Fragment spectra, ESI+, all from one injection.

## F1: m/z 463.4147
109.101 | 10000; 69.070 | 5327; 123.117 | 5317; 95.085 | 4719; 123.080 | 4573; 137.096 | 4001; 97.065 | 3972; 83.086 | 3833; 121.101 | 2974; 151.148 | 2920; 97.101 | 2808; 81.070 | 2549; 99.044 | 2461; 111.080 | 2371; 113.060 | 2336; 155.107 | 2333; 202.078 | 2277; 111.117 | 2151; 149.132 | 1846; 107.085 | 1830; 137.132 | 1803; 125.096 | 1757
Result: Tentative composition C30H55O3+. It comes off at 11.6 min.
Peak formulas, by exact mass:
69.070 C5H9+
81.070 C6H9+
83.086 C6H11+
95.085 C7H11+
97.065 C6H9O+
97.101 C7H13+
99.044 C5H7O2+
107.085 C8H11+
109.101 C8H13+
111.080 C7H11O+
111.117 C8H15+
113.060 C6H9O2+
137.132 C10H17+
149.132 C11H17+
151.148 C11H19+
155.107 C9H15O2+

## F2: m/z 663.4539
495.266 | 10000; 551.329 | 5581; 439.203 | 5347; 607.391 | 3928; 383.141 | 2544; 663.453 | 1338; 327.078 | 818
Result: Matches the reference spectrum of Tris(2,4-di-tert-butylphenyl)phosphate. Formula C42H63O4P, ion [M+H]+, structure CC(C)(C)c1ccc(OP(=O)(Oc2ccc(C(C)(C)C)cc2C(C)(C)C)Oc2ccc(C(C)(C)C)cc2C(C)(C)C)c(C(C)(C)C)c1. Belongs to Organic acids and derivatives / Organic phosphoric acids and derivatives. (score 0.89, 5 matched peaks). It comes off at 11.6 min.
Peak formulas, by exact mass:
383.141 C22H24O4P+
439.203 C26H32O4P+
495.266 C30H40O4P+
551.329 C34H48O4P+
607.391 C38H56O4P+ (C4H8 lost)
663.453 precursor

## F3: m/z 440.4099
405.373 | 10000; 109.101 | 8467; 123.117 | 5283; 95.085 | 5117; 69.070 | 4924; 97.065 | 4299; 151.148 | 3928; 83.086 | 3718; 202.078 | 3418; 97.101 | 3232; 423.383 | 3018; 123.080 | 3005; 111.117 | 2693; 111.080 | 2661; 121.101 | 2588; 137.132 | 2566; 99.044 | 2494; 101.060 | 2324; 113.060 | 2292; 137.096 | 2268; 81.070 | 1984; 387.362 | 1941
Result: Composition C27H54NO3+; not identified further. It comes off at 11.6 min.
Peak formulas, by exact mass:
69.070 C5H9+
81.070 C6H9+
83.086 C6H11+
95.085 C7H11+
97.065 C6H9O+
97.101 C7H13+
99.044 C5H7O2+
101.060 C5H9O2+
109.101 C8H13+
111.080 C7H11O+
111.117 C8H15+
113.060 C6H9O2+
137.132 C10H17+
151.148 C11H19+
387.362 C27H47O+ (2 H2O + NH3 lost)
405.373 C27H49O2+ (H2O + NH3 lost)
423.383 C27H51O3+ (NH3 lost)

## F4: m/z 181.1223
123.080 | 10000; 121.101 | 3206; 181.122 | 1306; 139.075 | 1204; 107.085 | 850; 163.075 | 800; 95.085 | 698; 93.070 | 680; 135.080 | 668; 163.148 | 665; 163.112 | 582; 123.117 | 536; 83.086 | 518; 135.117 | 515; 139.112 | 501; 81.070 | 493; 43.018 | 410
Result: Composition C11H17O2+; not identified further. It comes off at 11.7 min.
Peak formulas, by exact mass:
43.018 C2H3O+
81.070 C6H9+
83.086 C6H11+ (C5H6O2 lost)
93.070 C7H9+ (C4H8O2 lost)
95.085 C7H11+ (C4H6O2 lost)
107.085 C8H11+ (C3H6O2 lost)
135.080 C9H11O+ (C2H6O lost)
135.117 C10H15+ (CH2O2 lost)
139.075 C8H11O2+ (C3H6 lost)
139.112 C9H15O+ (C2H2O lost)
163.112 C11H15O+ (H2O lost)
181.122 precursor

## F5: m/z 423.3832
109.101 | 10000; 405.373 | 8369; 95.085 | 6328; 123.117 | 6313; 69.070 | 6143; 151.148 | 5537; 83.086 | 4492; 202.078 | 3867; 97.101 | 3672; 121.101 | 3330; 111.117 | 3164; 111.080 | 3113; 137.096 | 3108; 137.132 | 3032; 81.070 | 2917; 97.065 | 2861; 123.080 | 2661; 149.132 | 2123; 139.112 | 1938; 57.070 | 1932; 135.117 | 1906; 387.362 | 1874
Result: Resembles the [M+H]+ spectrum of tCFA15 (CC1=C(CCCCCCCCCCCCCCCO)C(C)(C)CCC1=O, m/z 365.3414); the precursor differs by +C3H6O. 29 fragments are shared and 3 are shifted. That gives C27H50O3 ([M+H]+). The link is tentative. It comes off at 11.7 min.
Peak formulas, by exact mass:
57.070 C4H9+
69.070 C5H9+
81.070 C6H9+
83.086 C6H11+
95.085 C7H11+
97.065 C6H9O+
97.101 C7H13+
109.101 C8H13+
111.080 C7H11O+
111.117 C8H15+
135.117 C10H15+
137.132 C10H17+
139.112 C9H15O+
149.132 C11H17+
387.362 C27H47O+ (2 H2O lost)
405.373 C27H49O2+ (H2O lost)

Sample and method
Mass spectrometer: Orbitrap Exploris 120
Run type: blank
Method: positive mode, MS2, Orbitrap Exploris 120
Data set: DOM Interlab LCMS Study - Lab 19
Tags: Marine DOM, Algal Extract, Interlab LCMS Study
Repository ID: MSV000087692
